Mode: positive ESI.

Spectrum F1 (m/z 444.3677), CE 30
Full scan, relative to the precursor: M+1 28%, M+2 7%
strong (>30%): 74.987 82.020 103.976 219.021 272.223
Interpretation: No confident match or formula. Eluted at 3.1 min.

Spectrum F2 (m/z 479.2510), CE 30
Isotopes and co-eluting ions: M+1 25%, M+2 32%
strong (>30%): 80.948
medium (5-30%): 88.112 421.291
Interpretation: Not annotated. Eluted at 3.2 min.

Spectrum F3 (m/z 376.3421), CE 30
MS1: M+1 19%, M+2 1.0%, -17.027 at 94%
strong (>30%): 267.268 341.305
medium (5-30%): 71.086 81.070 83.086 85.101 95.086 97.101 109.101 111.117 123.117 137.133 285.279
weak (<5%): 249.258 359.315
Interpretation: Lipid MG 18:0 (C21H42O4, [M+NH4]+), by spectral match. Branching and the place of the chain on the backbone are not determined. Compound class: monoacylglycerol. Eluted at 3.2 min.

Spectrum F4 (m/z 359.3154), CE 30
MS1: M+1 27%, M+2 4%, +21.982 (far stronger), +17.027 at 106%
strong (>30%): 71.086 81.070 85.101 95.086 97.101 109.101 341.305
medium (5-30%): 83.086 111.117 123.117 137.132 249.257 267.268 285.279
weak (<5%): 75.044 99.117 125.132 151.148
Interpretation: Tentative: MG 18:0 (C21H42O4, [M+H]+). Eluted at 3.2 min.

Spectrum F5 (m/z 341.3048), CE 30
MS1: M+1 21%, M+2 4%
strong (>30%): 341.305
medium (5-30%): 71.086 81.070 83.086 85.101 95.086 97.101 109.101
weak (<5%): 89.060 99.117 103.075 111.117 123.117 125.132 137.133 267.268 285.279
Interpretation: Composition C21H41O3+; not identified further. Class: Glycerolipids. Eluted at 3.2 min.

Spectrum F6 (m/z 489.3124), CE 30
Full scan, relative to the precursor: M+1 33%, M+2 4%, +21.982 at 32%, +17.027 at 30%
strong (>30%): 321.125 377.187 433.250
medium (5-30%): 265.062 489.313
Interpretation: C29H46O4P+; most likely C29H45O4P as [M+H]+. No structure assigned. Class: Organic phosphoric acids and derivatives. Eluted at 3.2 min.
Possible structures for C29H45O4P [M+H]+ (probability): 0.30 bis(2,4-ditert-butylphenyl) methyl phosphate, COP(=O)(Oc1ccc(C(C)(C)C)cc1C(C)(C)C)Oc1ccc(C(C)(C)C)cc1C(C)(C)C; 0.08 Cc1cc(C(C)(C)C)c(OP(=O)(O)Oc2ccc(C(C)(C)C)cc2C(C)(C)C)c(C(C)(C)C)c1 (in silico); 0.62 something else

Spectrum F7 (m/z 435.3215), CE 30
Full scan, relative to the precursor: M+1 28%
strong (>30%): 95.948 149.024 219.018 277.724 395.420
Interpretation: Unassigned. Eluted at 3.4 min.

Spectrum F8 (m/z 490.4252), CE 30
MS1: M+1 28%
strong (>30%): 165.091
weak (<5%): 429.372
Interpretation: Composition C31H56NO3+; not identified further. Class: Prenol lipids. Eluted at 3.4 min.

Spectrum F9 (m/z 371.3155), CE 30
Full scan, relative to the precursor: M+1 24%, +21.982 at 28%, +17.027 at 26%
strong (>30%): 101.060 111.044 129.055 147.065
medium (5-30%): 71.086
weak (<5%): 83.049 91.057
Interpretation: [M+H]+, C22H42O4, CCCCC(CC)COC(=O)CCCCC(=O)OCC(CC)CCCC, Di(2-ethylhexyl) adipate [level 2]. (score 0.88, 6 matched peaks). Eluted at 3.5 min.

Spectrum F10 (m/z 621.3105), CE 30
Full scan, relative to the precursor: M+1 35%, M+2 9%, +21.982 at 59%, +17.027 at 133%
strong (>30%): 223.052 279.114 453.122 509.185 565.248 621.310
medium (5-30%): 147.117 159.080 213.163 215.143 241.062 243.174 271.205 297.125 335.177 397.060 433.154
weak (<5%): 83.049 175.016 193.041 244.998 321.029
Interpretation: C33H51O7P2+; most likely C33H50O7P2 as [M+H]+. No structure assigned. Class: Benzene and substituted derivatives. Eluted at 3.6 min.
Possible structures for C33H50O7P2 [M+H]+ (probability): 0.30 CC(C)(C)c1ccc(OP2OCC3(CO2)COP(=O)(Oc2ccc(C(C)(C)C)cc2C(C)(C)C)OC3)c(C(C)(C)C)c1; 0.04 CC(C)(C)c1ccc(OP2(=O)OCC3(CO2)COP(=O)(c2ccc(C(C)(C)C)cc2C(C)(C)C)OC3)c(C(C)(C)C)c1 (in silico); 0.66 something else

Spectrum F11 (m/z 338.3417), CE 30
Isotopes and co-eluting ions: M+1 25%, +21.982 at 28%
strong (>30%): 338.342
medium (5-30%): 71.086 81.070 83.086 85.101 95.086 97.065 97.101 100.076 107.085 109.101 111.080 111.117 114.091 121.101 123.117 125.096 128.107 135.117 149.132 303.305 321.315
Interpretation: Composition C22H44NO+; not identified further. Class: Fatty Acyls. Possibly formed in the source. Eluted at 3.6 min.

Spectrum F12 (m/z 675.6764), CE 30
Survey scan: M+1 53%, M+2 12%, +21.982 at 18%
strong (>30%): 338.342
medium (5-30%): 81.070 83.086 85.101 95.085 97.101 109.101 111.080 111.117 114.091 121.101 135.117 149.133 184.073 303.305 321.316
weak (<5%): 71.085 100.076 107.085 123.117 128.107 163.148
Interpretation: Composition C44H87N2O2+; not identified further. Class: Fatty Acyls. Eluted at 3.6 min.

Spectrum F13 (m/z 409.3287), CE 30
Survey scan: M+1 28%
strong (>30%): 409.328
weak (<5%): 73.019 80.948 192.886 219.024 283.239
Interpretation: No confident match or formula. Eluted at 3.7 min.

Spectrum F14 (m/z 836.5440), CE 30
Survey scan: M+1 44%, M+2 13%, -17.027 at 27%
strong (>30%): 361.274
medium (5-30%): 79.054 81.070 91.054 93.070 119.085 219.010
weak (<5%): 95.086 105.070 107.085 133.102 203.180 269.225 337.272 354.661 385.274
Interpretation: Composition C46H79NO10P+; not identified further. Class: Glycerophospholipids. Eluted at 3.8 min.

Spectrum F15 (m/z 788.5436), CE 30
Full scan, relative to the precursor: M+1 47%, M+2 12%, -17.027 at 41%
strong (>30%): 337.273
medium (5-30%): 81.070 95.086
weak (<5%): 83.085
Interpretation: Composition C42H79NO10P+; not identified further. Class: Glycerophospholipids. Eluted at 3.9 min.

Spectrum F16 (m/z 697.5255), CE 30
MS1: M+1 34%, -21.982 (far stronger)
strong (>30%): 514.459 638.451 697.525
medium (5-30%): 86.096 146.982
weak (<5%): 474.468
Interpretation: [M+Na]+ of SM 32:1;O2, C37H75N2O6P. Eluted at 4.1 min.

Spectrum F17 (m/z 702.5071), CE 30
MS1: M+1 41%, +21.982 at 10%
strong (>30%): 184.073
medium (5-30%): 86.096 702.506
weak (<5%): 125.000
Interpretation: C38H73NO8P+; most likely C38H72NO8P as [M+H]+. No structure assigned. Eluted at 4.1 min.

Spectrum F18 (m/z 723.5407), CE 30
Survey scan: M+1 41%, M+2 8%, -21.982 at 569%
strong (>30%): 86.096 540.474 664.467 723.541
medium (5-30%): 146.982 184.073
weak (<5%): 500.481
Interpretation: [M+Na]+ of SM 34:2;O2, C39H77N2O6P. Eluted at 4.1 min.

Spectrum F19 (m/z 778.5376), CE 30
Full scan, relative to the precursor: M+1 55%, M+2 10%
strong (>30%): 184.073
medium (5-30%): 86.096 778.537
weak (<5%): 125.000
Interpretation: C44H77NO8P+; most likely C44H76NO8P as [M+H]+. No structure assigned. Class: Glycerophospholipids. Eluted at 4.2 min.

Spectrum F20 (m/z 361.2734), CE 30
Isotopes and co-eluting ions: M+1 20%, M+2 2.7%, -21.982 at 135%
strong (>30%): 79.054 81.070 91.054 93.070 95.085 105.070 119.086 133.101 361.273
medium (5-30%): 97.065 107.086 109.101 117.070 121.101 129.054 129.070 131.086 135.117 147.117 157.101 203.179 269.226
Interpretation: Composition C23H37O3+; not identified further. Eluted at 4.2 min.

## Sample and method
Organism: Homo sapiens
Acquired on: Thermo Q Exactive HF hybrid Orbitrap
Material: iPSC-derived cardiomyocytes
Method: reversed phase C18, positive mode
Genotype: HADHA mutant
Mass range: lowmz
Treatment: fatty acid supplementation
Time: 12 days
Dataset: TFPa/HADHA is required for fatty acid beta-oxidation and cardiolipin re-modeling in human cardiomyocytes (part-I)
